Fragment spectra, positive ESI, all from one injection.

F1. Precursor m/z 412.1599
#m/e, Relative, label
412.1596, 48, precursor
395.1746, 29, 
395.1300, 66, 
394.1499, 80, C19H24NO8+ loss of H2O
377.1616, 45, 
377.1237, 100, C19H21O8+ loss of H2O + NH3
376.1408, 38, 
359.1500, 41, 
359.1120, 48, C19H19O7+ loss of 2 H2O + NH3
349.1296, 52, 
348.1494, 34, 
338.1963, 37, 
334.1303, 32, 
331.1552, 29, 
331.1181, 61, C18H19O6+ loss of CH7NO3
330.1381, 37, 
313.1435, 28, 
313.1073, 26, C18H17O5+ loss of CH9NO4
287.1284, 25, C17H19O4+ loss of C2H7NO5
285.1127, 34, C17H17O4+ loss of C2H9NO5
117.0549, 27, C5H9O3+
95.0494, 25, C6H7O+
Best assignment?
The ion is C19H26NO9+. Eluted at 234 s.

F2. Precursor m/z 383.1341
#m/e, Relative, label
383.1358, 57, precursor
365.1644, 51, 
365.1262, 82, 
347.1505, 48, 
347.1135, 71, C18H19O7+ loss of 2 H2O
337.1305, 45, 
319.1550, 43, 
319.1187, 100, C17H19O6+ loss of CH2O2 + H2O
301.1436, 55, 
301.1074, 69, C17H17O5+ loss of CH6O4
291.1244, 43, 
273.1126, 66, C16H17O4+ loss of C2H6O5
259.0963, 50, C15H15O4+ loss of C3H8O5
257.1175, 43, C16H17O3+ loss of C2H6O6
255.1023, 43, C16H15O3+ loss of C2H8O6
231.1016, 48, C14H15O3+ loss of C4H8O6
229.1220, 44, C15H17O2+ loss of C3H6O7
227.1069, 47, C15H15O2+ loss of C3H8O7
217.0860, 42, C13H13O3+ loss of C5H10O6
215.1068, 42, C14H15O2+ loss of C4H8O7
213.0913, 42, C14H13O2+ loss of C4H10O7
189.0910, 45, C12H13O2+ loss of C6H10O7
Identity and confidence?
Likely formula C18H22O9 ([M+H]+, ion C18H23O9+). Eluted at 245 s.

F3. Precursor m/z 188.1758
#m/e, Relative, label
188.1759, 100, precursor
171.1494, 1, 
170.1654, 16, C9H20N3+ loss of H2O
170.0595, 1, 
160.0752, 1, 
153.1387, 1, 
146.1541, 6, C8H20NO+ loss of CH2N2
135.1169, 1, 
128.1435, 21, C8H18N+ loss of CH4N2O
128.0707, 1, 
111.1169, 5, C8H15+ loss of CH7N3O
Identity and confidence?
Likely formula C9H21N3O ([M+H]+, ion C9H22N3O+). Eluted at 303 s.

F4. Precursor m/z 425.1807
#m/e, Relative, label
425.1831, 96, precursor
407.1776, 85, 
407.1330, 56, 
389.1612, 91, 
371.1491, 60, C21H23O6+ loss of 3 H2O
361.1659, 91, C20H25O6+ loss of CH2O2 + H2O
343.1547, 100, C20H23O5+ loss of CH6O4
325.1437, 66, C20H21O4+ loss of CH8O5
315.1592, 63, C19H23O4+ loss of C2H6O5
315.1230, 65, C18H19O5+ loss of C3H10O4
301.1441, 69, C18H21O4+ loss of C3H8O5
297.1490, 62, C19H21O3+ loss of C2H8O6
255.1387, 61, C17H19O2+ loss of C4H10O7
241.1226, 61, C16H17O2+ loss of C5H12O7
231.1014, 56, C14H15O3+ loss of C7H14O6
227.1071, 65, C15H15O2+ loss of C6H14O7
173.0961, 60, C12H13O+
161.0962, 57, C11H13O+
147.0803, 62, C10H11O+
135.0804, 57, C9H11O+
109.0649, 71, C7H9O+
93.0700, 61, C7H9+
Identity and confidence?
The ion is C21H29O9+. Class: Prenol lipids. Eluted at 310 s.

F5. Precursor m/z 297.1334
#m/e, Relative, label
297.1335, 70, precursor
279.1598, 40, 
279.1235, 100, C15H19O5+ loss of H2O
261.1125, 87, C15H17O4+ loss of 2 H2O
251.1271, 61, 
237.1106, 39, 
233.1173, 96, C14H17O3+ loss of CH2O2 + H2O
219.1017, 70, C13H15O3+ loss of C2H6O3
215.1072, 55, C14H15O2+ loss of CH6O4
205.1224, 63, C13H17O2+ loss of C2H4O4
191.1067, 71, C12H15O2+ loss of C3H6O4
187.1119, 45, C13H15O+ loss of C2H6O5
177.0912, 48, C11H13O2+ loss of C4H8O4
173.0962, 56, C12H13O+ loss of C3H8O5
159.1170, 41, 
149.0961, 39, C10H13O+ loss of C5H8O5
145.1013, 51, C11H13+ loss of C4H8O6
135.0806, 36, C9H11O+ loss of C6H10O5
133.1013, 41, C10H13+ loss of C5H8O6
131.0856, 41, C10H11+ loss of C5H10O6
119.0857, 43, C9H11+ loss of C6H10O6
105.0700, 42, C8H9+ loss of C7H12O6
What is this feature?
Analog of Artemisitene (C=C1C(=O)OC2OC3(C)CCC4C(C)CCC1C24OO3); mass difference +15.9949, +O. Ion C15H21O6+, neutral C15H20O6. The formula is firmer than the structure. Eluted at 314 s.

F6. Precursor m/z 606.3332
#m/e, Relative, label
249.1342, 1, 
235.1176, 2, 
219.1231, 4, 
207.1229, 1, 
191.0911, 2, 
177.1124, 6, C8H17O4+
175.0966, 2, 
163.0968, 2, 
161.0811, 9, C7H13O4+
147.0652, 5, C6H11O4+
133.0860, 23, C6H13O3+
131.0704, 6, C6H11O3+
121.0857, 1, 
117.0910, 2, 
117.0547, 85, C5H9O3+
113.0600, 1, 
109.0650, 1, 
107.0704, 1, 
103.0755, 4, 
103.0391, 46, C4H7O3+
89.0598, 33, C4H9O2+
87.0442, 100, C4H7O2+
What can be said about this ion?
Likely formula C25H48O15 ([M+NH4]+, ion C25H52NO15+). Eluted at 315 s.

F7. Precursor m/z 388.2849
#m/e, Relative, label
388.2854, 100, precursor
370.2752, 2, C24H36NO2+ loss of H2O
353.1597, 1, 
342.2798, 25, C23H36NO+ loss of CH2O2
320.2592, 2, C20H34NO2+ loss of C4H4O
302.2485, 2, C20H32NO+ loss of C4H6O2
222.1494, 1, C13H20NO2+ loss of C11H18O
159.1170, 1, C12H15+
147.1170, 3, C11H15+
145.1014, 1, C11H13+
140.0707, 1, C7H10NO2+
138.1279, 2, C9H16N+
136.1123, 1, C9H14N+
121.1013, 3, C9H13+
119.0857, 3, C9H11+
107.0856, 6, C8H11+
105.0701, 2, C8H9+
95.0856, 2, C7H11+
93.0700, 2, C7H9+
91.0544, 1, C7H7+
81.0701, 2, C6H9+
79.0545, 3, C6H7+
Annotation?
Likely formula C24H37NO3 ([M+H]+, ion C24H38NO3+). Eluted at 412 s.

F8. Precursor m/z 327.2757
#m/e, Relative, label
327.2758, 100, precursor
310.2492, 14, C17H32N3O2+ loss of NH3
293.2226, 4, 
292.2381, 2, C17H30N3O+ loss of H2O + NH3
268.2274, 16, C16H30NO2+ loss of CH5N3
267.2434, 10, C16H31N2O+ loss of CH4N2O
250.2168, 8, C16H28NO+ loss of CH7N3O
231.1380, 2, 
212.1759, 37, C11H22N3O+ loss of C6H13NO
204.1020, 3, 
195.1497, 5, C11H19N2O+ loss of C6H16N2O
194.1653, 3, C11H20N3+ loss of C6H15NO2
170.1541, 16, C10H20NO+ loss of C7H15N3O
153.1275, 5, C10H17O+ loss of C7H18N4O
152.1436, 20, C10H18N+ loss of C7H17N3O2
140.1434, 3, C9H18N+ loss of C8H17N3O2
119.0856, 2, C9H11+
107.0856, 3, C8H11+
99.0805, 2, C6H11O+
95.0856, 2, C7H11+
93.0700, 2, C7H9+
89.0598, 4, 
What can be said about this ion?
Likely formula C17H34N4O2 ([M+H]+, ion C17H35N4O2+). Eluted at 435 s.

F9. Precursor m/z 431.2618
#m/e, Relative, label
431.2631, 100, precursor
413.1946, 3, 
367.1916, 3, 
173.0961, 3, C12H13O+
171.1170, 3, C13H15+
163.1118, 5, C11H15O+
145.1010, 4, C11H13+
135.0803, 3, C9H11O+
133.1012, 3, C10H13+
131.0859, 3, C10H11+
121.1013, 4, C9H13+
121.0649, 3, C8H9O+
119.0856, 4, C9H11+
117.0547, 43, C5H9O3+
109.0650, 4, C7H9O+
107.0857, 4, C8H11+
105.0701, 3, C8H9+
95.0855, 3, C7H11+
95.0492, 3, C6H7O+
93.0700, 3, C7H9+
83.0494, 3, C5H7O+
81.0702, 3, C6H9+
Which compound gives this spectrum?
Likely formula C20H40O8 ([M+Na]+, ion C20H40NaO8+). Another ion of the same compound would help confirm this. Eluted at 447 s.

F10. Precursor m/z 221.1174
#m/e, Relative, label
221.1172, 100, precursor
203.1430, 15, 
203.1067, 34, C13H15O2+ loss of H2O
189.0911, 14, C12H13O2+ loss of CH4O
179.1067, 31, C11H15O2+ loss of C2H2O
177.1275, 40, C12H17O+ loss of CO2
175.1483, 15, 
175.1119, 36, C12H15O+ loss of CH2O2
165.0548, 13, C9H9O3+ loss of C4H8
163.0754, 13, C10H11O2+ loss of C3H6O
161.1327, 18, 
161.0962, 65, C11H13O+ loss of C2H4O2
161.0599, 22, C10H9O2+ loss of C3H8O
147.1169, 20, C11H15+ loss of C2H2O3
147.0806, 13, C10H11O+ loss of C3H6O2
143.0857, 14, C11H11+ loss of C2H6O3
137.0598, 16, C8H9O2+ loss of C5H8O
135.0805, 26, C9H11O+ loss of C4H6O2
133.1013, 36, C10H13+ loss of C3H4O3
119.0857, 28, C9H11+ loss of C4H6O3
107.0857, 13, C8H11+ loss of C5H6O3
105.0699, 19, C8H9+ loss of C5H8O3
Identity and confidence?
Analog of Eremofortin B (C=C(C)C1CC2(C)C(=CC1=O)C1OC1C(O)C2C); mass difference -28.0313, -C2H4. Likely C13H16O3, observed as [M+H]+. Treat the relationship as a lead only. Eluted at 471 s.

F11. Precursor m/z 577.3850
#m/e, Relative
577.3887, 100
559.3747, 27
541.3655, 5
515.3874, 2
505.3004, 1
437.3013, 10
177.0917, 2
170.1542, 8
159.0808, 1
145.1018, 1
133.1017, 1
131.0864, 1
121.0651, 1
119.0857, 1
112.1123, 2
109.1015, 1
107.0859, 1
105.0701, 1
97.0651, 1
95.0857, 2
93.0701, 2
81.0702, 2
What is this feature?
No annotation. Eluted at 489 s.

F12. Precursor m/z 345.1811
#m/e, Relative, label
327.1959, 2, 
327.1591, 2, 
299.1645, 2, 
285.1487, 1, 
281.1539, 1, 
267.1379, 1, 
239.1436, 1, 
234.1127, 49, C13H16NO3+ loss of C6H9NO
173.0962, 7, C12H13O+ loss of C7H12N2O3
161.0962, 3, 
157.1013, 1, 
147.0805, 2, 
145.1013, 1, 
135.0805, 100, C9H11O+
133.1012, 1, 
119.0857, 1, 
107.0857, 1, 
107.0491, 5, C7H7O+
100.0394, 1, 
95.0857, 1, 
95.0492, 1, 
Which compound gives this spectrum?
The ion is C19H25N2O4+. Eluted at 490 s.

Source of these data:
Source given for the study: environmental samples
Instrument: Q Exactive
This injection: material: coastal water dissolved organic matter (PPL extract)
Data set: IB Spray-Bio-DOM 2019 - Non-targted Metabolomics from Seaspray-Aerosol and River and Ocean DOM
